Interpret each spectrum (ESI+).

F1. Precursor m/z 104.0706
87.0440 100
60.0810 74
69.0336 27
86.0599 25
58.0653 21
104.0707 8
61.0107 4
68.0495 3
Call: Ion C4H10NO2+, likely [M+H]+ of C4H9NO2; structure open. Elutes at 5.4 min. Collision energy 40.
Ranked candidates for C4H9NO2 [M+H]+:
- gamma-Aminobutyric acid, NCCCC(=O)O 29%
- 3-Aminobutanoic acid, CC(N)CC(=O)O 4%
- not listed 67%
Peaks:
- m/z 58.0653 C3H8N+ loss of CH2O2
- m/z 60.0810 C3H10N+ loss of CO2
- m/z 69.0336 C4H5O+ loss of H2O + NH3
- m/z 86.0599 C4H8NO+ loss of H2O
- m/z 87.0440 C4H7O2+ loss of NH3
- m/z 104.0707 C4H10NO2+ precursor

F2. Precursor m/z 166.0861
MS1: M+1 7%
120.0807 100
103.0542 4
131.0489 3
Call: Ion formula C9H12NO2+; adduct and structure open. Elutes at 5.4 min. Collision energy 40.
Peaks:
- m/z 103.0542 C8H7+ loss of CH5NO2
- m/z 120.0807 C8H10N+ loss of CH2O2

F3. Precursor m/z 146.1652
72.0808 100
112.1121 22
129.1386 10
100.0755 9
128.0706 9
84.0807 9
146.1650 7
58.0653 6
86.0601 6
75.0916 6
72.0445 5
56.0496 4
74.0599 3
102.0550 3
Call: spermidine, C7H19N3, [M+H]+, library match (level 2). SMILES NCCCCNCCCN. Elutes at 5.5 min. Collision energy 40.
Peaks:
- m/z 58.0653 C3H8N+ loss of C4H12N2
- m/z 72.0808 C4H10N+ (*CCCCN)
- m/z 75.0916 C3H11N2+ loss of C4H9N
- m/z 129.1386 C7H17N2+ loss of NH3
- m/z 146.1650 C7H20N3+ precursor

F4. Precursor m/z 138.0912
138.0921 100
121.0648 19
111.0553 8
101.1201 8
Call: Ion formula C8H12NO+; adduct and structure open. Elutes at 5.3 min. Collision energy 40.
Peaks:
- m/z 121.0648 C8H9O+ loss of NH3
- m/z 138.0921 C8H12NO+ precursor

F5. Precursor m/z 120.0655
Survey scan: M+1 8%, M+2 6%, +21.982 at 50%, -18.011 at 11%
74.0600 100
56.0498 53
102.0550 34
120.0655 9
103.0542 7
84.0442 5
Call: Ion C4H10NO3+, likely [M+H]+ of C4H9NO3; structure open. Elutes at 5.5 min. Collision energy 40.
Ranked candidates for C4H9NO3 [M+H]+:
- threonine, CC(O)C(N)C(=O)O 16%
- not listed 84%
Peaks:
- m/z 56.0498 C3H6N+ loss of CH2O2 + H2O
- m/z 74.0600 C3H8NO+ loss of CH2O2
- m/z 84.0442 C4H6NO+ loss of 2 H2O
- m/z 102.0550 C4H8NO2+ loss of H2O
- m/z 120.0655 C4H10NO3+ precursor

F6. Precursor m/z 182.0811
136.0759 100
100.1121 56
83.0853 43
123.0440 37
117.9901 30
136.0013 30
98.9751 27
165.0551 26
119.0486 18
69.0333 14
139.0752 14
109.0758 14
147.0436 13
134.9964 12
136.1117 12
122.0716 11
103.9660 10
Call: Ion C9H12NO3+, likely [M+H]+ of C9H11NO3; structure open. Elutes at 5.5 min. Collision energy 40.
Ranked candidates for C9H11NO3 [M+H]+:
- Tyrosine, NC(Cc1ccc(O)cc1)C(=O)O 30%
- o-Tyrosine, NC(Cc1ccccc1O)C(=O)O 9%
- 2-[(2-hydroxyphenyl)methylamino]acetic acid, O=C(O)CNCc1ccccc1O 4%
- not listed 57%
Peaks:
- m/z 69.0333 C4H5O+
- m/z 83.0853 C6H11+ loss of C3HNO3
- m/z 119.0486 C8H7O+ loss of CH5NO2
- m/z 122.0716 C8H10O+•
- m/z 123.0440 C7H7O2+ loss of C2H5NO
- m/z 136.0759 C8H10NO+ loss of CH2O2
- m/z 139.0752 C8H11O2+ loss of HNCO
- m/z 147.0436 C9H7O2+ loss of H2O + NH3
- m/z 165.0551 C9H9O3+ loss of NH3

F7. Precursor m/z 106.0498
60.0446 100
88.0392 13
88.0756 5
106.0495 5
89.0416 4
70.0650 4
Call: Ion C3H8NO3+, likely [M+H]+ of C3H7NO3; structure open. Likely class: Carboxylic acids and derivatives. Elutes at 5.5 min. Collision energy 40.
Ranked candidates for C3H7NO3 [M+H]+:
- SERINE, NC(CO)C(=O)O 46%
- not listed 54%
Peaks:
- m/z 60.0446 C2H6NO+ loss of CH2O2
- m/z 88.0392 C3H6NO2+ loss of H2O
- m/z 106.0495 C3H8NO3+ precursor

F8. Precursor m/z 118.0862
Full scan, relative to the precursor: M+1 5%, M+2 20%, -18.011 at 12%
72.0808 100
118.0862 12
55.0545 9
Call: Ion formula C5H12NO2+; adduct and structure open. Likely class: Carboxylic acids and derivatives. Elutes at 5.5 min. Collision energy 40.
Peaks:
- m/z 55.0545 C4H7+ loss of CH5NO2
- m/z 72.0808 C4H10N+ loss of CH2O2
- m/z 118.0862 C5H12NO2+ precursor

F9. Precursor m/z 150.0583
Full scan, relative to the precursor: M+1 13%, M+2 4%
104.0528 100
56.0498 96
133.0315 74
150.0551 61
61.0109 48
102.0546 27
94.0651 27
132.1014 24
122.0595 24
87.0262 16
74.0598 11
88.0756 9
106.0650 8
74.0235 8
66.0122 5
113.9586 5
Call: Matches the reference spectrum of Methionine. Formula C5H11NO2S, ion [M+H]+, structure CSCCC(N)C(=O)O. Elutes at 5.3 min. Collision energy 40.
Peaks:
- m/z 56.0498 C3H6N+ loss of C2H6O2S
- m/z 61.0109 C2H5S+ loss of C3H7NO2
- m/z 74.0235 C2H4NO2+ loss of C3H8S
- m/z 74.0598 C3H8NO+ loss of C2H4OS
- m/z 87.0262 C4H7S+ loss of CH5NO2
- m/z 102.0546 C4H8NO2+ loss of CH4S
- m/z 104.0528 C4H10NS+ loss of CH2O2
- m/z 133.0315 C5H9O2S+ loss of NH3

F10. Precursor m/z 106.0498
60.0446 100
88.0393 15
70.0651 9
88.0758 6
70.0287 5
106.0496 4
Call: Ion C3H8NO3+, likely [M+H]+ of C3H7NO3; structure open. Elutes at 5.3 min. Collision energy 40.
Ranked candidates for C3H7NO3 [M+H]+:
- SERINE, NC(CO)C(=O)O 41%
- not listed 59%
Peaks:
- m/z 60.0446 C2H6NO+ loss of CH2O2
- m/z 70.0287 C3H4NO+ loss of 2 H2O
- m/z 88.0393 C3H6NO2+ loss of H2O
- m/z 106.0496 C3H8NO3+ precursor

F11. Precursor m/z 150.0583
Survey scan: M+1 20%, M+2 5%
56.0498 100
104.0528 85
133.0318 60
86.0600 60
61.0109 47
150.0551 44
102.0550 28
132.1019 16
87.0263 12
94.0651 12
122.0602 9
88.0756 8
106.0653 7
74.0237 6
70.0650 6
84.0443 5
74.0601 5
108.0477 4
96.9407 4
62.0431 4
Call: Level 3: C5H11NO2S | [M+H]+ | Methionine or isomer | NC(CCSC)C(=O)O. Elutes at 5.5 min. Collision energy 40.
Peaks:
- m/z 56.0498 C3H6N+ loss of C2H6O2S
- m/z 61.0109 C2H5S+ loss of C3H7NO2
- m/z 74.0237 C2H4NO2+ loss of C3H8S
- m/z 74.0601 C3H8NO+ loss of C2H4OS
- m/z 84.0443 C4H6NO+ loss of CH6OS
- m/z 87.0263 C4H7S+ loss of CH5NO2
- m/z 102.0550 C4H8NO2+ loss of CH4S
- m/z 104.0528 C4H10NS+ loss of CH2O2
- m/z 133.0318 C5H9O2S+ loss of NH3

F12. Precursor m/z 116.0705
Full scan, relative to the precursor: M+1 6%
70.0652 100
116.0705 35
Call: Ion C5H10NO2+, likely [M+H]+ of C5H9NO2; structure open. Elutes at 5.4 min. Collision energy 40.
Ranked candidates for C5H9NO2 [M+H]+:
- Proline, O=C(O)C1CCCN1 36%
- not listed 64%
Peaks:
- m/z 70.0652 C4H8N+ loss of CH2O2
- m/z 116.0705 C5H10NO2+ precursor

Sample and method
Source given for the study: Homo sapiens
Instrument: Thermo Q Exactive Plus Orbitrap
Preparation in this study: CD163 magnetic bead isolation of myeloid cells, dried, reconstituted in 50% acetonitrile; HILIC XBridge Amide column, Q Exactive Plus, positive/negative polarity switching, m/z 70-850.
Study design: Metabolomics of myeloid cells isolated from glioblastoma patients, comparing tumor-infiltrating cells with peripheral blood cells. The study examines the creatine pathway in tumor-associated myeloid cells.
This injection: material: Brain; chromatography: HILIC; Water''s Xbridge amide (100 x 3mm, 3.5 um)
Project: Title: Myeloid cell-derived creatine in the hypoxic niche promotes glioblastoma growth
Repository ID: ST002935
